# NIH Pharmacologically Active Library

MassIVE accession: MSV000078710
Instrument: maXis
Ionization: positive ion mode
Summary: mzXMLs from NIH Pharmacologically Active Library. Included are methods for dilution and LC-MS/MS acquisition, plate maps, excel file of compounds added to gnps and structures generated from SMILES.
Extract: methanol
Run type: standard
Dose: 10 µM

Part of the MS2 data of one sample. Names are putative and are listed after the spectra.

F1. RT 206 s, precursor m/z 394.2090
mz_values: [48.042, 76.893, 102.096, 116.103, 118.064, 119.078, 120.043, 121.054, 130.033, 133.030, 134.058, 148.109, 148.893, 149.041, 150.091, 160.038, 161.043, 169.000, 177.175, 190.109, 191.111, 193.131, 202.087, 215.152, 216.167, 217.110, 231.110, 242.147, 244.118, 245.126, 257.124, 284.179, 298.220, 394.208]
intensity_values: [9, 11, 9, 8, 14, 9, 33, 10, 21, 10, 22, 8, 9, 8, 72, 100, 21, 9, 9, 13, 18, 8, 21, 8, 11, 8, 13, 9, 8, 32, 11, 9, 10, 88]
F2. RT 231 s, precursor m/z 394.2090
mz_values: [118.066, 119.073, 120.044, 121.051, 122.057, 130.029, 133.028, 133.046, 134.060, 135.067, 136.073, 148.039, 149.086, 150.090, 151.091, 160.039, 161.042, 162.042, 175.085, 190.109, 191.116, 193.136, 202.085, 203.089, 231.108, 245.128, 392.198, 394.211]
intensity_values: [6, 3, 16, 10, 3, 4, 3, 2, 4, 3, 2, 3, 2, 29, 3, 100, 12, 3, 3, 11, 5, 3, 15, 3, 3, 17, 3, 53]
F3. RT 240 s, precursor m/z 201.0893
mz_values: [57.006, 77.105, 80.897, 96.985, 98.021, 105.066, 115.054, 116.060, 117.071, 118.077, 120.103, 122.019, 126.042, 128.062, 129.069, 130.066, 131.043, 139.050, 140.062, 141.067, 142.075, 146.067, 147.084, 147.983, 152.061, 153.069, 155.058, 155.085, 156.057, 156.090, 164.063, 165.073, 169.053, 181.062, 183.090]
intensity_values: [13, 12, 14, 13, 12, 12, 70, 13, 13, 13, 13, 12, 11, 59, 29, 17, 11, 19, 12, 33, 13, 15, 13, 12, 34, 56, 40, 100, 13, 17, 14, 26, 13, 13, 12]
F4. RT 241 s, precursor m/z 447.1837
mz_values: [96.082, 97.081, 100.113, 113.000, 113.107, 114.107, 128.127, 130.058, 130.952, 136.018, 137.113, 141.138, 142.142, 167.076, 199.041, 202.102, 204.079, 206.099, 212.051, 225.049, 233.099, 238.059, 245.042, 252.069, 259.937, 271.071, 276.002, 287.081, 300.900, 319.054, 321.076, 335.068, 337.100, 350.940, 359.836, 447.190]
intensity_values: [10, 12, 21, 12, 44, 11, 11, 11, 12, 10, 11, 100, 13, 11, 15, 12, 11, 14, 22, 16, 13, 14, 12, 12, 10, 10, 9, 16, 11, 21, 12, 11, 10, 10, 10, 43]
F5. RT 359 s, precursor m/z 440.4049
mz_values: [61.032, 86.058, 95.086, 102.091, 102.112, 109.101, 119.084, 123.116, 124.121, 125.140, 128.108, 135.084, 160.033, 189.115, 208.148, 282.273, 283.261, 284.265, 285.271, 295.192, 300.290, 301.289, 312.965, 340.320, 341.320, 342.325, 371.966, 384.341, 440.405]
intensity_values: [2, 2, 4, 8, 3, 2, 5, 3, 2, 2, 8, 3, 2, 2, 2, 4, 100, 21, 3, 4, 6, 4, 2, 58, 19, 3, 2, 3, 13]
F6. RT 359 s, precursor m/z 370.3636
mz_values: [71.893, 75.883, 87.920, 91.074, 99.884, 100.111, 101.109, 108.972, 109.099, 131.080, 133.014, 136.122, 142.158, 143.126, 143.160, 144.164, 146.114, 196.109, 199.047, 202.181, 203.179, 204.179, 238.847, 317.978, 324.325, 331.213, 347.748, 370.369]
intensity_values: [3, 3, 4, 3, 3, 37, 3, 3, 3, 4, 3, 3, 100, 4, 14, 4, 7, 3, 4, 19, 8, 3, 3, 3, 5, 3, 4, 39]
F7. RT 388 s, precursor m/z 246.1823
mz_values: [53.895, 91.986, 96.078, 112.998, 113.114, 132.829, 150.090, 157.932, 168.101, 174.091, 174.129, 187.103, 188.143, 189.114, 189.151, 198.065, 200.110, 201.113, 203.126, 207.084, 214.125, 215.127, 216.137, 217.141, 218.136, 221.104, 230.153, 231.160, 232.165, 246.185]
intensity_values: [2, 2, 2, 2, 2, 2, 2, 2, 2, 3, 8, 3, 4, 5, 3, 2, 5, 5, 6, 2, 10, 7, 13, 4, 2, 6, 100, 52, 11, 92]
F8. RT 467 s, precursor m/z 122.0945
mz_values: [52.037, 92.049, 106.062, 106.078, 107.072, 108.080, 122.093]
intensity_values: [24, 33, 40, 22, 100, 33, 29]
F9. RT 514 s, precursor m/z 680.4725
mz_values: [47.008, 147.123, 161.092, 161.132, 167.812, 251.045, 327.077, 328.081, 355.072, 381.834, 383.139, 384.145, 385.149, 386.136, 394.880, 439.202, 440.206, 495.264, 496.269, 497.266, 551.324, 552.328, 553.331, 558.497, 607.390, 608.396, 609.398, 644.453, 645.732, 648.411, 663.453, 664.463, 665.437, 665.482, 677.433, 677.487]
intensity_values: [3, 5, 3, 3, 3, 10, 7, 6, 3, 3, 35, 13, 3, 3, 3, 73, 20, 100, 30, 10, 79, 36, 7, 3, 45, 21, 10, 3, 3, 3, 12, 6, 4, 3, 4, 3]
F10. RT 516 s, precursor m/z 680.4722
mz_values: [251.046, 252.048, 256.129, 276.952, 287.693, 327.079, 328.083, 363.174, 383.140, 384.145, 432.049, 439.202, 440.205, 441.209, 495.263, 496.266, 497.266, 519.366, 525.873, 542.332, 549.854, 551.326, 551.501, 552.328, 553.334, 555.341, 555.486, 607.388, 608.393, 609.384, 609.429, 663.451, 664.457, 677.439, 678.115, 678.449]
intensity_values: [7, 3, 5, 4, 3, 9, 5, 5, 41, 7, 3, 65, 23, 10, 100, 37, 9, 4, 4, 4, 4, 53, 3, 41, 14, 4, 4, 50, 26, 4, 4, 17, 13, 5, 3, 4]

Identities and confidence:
F1 (394.2090): [M+H]+ of C23H27N3O3: COc1ccccc1N1CCN(CCCCN2C(=O)c3ccccc3C2=O)CC1, or an isomer much like it.
Chance of each structure for C23H27N3O3 [M+H]+: 16% COc1ccccc1N1CCN(CCCCN2C(=O)c3ccccc3C2=O)CC1 | 84% other
Peak formulas, by exact mass: 118.064: C8H8N+ | 120.043: C7H6NO+ | 134.058: C8H8NO+ | 150.091: C9H12NO+ | 160.038: C9H6NO2+ | 193.131: C11H17N2O+ | 202.087: C12H12NO2+ | 215.152: C14H19N2+ | 231.110: C13H15N2O2+ | 242.147: C11H20N3O3+ | 245.126: C14H17N2O2+ | 394.208: C23H28N3O3+ (precursor)
F2 (394.2090): [M+H]+ of C23H27N3O3: COc1ccccc1N1CCN(CCCCN2C(=O)c3ccccc3C2=O)CC1, or an isomer much like it.
Chance of each structure for C23H27N3O3 [M+H]+: 16% COc1ccccc1N1CCN(CCCCN2C(=O)c3ccccc3C2=O)CC1 | 84% other
Peak formulas, by exact mass: 118.066: C8H8N+ | 120.044: C7H6NO+ | 150.090: C9H12NO+ | 160.039: C9H6NO2+ | 191.116: C11H15N2O+ | 202.085: C12H12NO2+ | 245.128: C14H17N2O2+ | 394.211: C23H28N3O3+ (precursor)
F3 (201.0893): The ion is C13H13O2+.
Peak formulas, by exact mass: 115.054: C9H7+ | 117.071: C9H9+ | 129.069: C10H9+ | 153.069: C12H9+ | 155.085: C12H11+
F4 (447.1837): Thioproperazine, CN1CCN(CCCN2c3ccccc3Sc3ccc(S(=O)(=O)N(C)C)cc32)CC1; C22H30N4O2S2, [M+H]+. No standard was run.
Chance of each structure for C22H30N4O2S2 [M+H]+: 100% Thioproperazine, CN1CCN(CCCN2c3ccccc3Sc3ccc(S(=O)(=O)N(C)C)cc32)CC1 | 0% other
Peak formulas, by exact mass: 96.082: C6H10N+ | 100.113: C6H14N+ | 113.107: C6H13N2+ (*CN1CCN(C)CC1) | 141.138: C8H17N2+ (*CCCN1CCN(C)CC1) | 206.099: C12H16NS+ | 238.059: C13H8N3O2+ | 287.081: C15H15N2O2S+ | 319.054: C15H15N2O2S2+ (*CN1c2ccccc2Sc2ccc(S(=O)(=O)N(C)C)cc21) | 321.076: C20H17S2+ | 337.100: C16H21N2O2S2+ | 447.190: C22H31N4O2S2+ (precursor)
F5 (440.4049): C27H54NO3+; most likely C27H53NO3 as [M+H]+. No structure assigned.
Chance of each structure for C27H53NO3 [M+H]+: 21% CCCCCCCCCCCCCCCC(=O)OCCN1C(C)(C)CC(O)CC1(C)C (in silico) | 79% other
Peak formulas, by exact mass: 102.091: C5H12NO+ | 119.084: C9H11+ | 128.108: C7H14NO+ | 283.261: C18H35O2+ | 300.290: C18H38NO2+ | 340.320: C21H42NO2+ | 341.320: C25H41+ | 440.405: C27H54NO3+ (precursor)
F6 (370.3636): C23H48NO2+; most likely C23H47NO2 as [M+H]+. No structure assigned.
Chance of each structure for C23H47NO2 [M+H]+: 15% CCCCCCCCCCCCOC(=O)CCN(CCCC)CCCC (in silico) | 85% other
Peak formulas, by exact mass: 100.111: C6H14N+ | 142.158: C9H20N+ | 202.181: C11H24NO2+ | 203.179: C15H23+ | 324.325: C21H42NO+ | 370.369: C23H48NO2+ (precursor)
F7 (246.1823): C16H24NO+; most likely C16H23NO as [M+H]+. No structure assigned.
Chance of each structure for C16H23NO [M+H]+: 33% 5,7-ditert-butyl-2-methyl-1,3-benzoxazole, Cc1nc2cc(C(C)(C)C)cc(C(C)(C)C)c2o1 | 4% 6,8-ditert-butyl-2H-pyrano[2,3-c]pyridine, CC(C)(C)c1cc2c(c(C(C)(C)C)n1)OCC=C2 | 63% other
Peak formulas, by exact mass: 174.129: C12H16N+ | 216.137: C14H18NO+ | 230.153: C15H20NO+ | 246.185: C16H24NO+ (precursor)
F8 (122.0945): C8H12N+; most likely C8H11N as [M+H]+. No structure assigned.
Peak formulas, by exact mass: 92.049: C6H6N+ | 108.080: C7H10N+
F9 (680.4725): The ion is C42H67NO4P+.
Peak formulas, by exact mass: 251.045: C12H12O4P+ | 383.139: C22H24O4P+ | 439.202: C26H32O4P+ | 495.264: C30H40O4P+ | 551.324: C34H48O4P+ | 607.390: C38H56O4P+ | 663.453: C42H64O4P+
F10 (680.4722): The ion is C42H67NO4P+. Class: Organic phosphoric acids and derivatives.
Peak formulas, by exact mass: 383.140: C22H24O4P+ | 439.202: C26H32O4P+ | 495.263: C30H40O4P+ | 551.326: C34H48O4P+ | 552.328: C33H47NO4P+ | 555.486: C41H63+ | 607.388: C38H56O4P+ | 663.451: C42H64O4P+
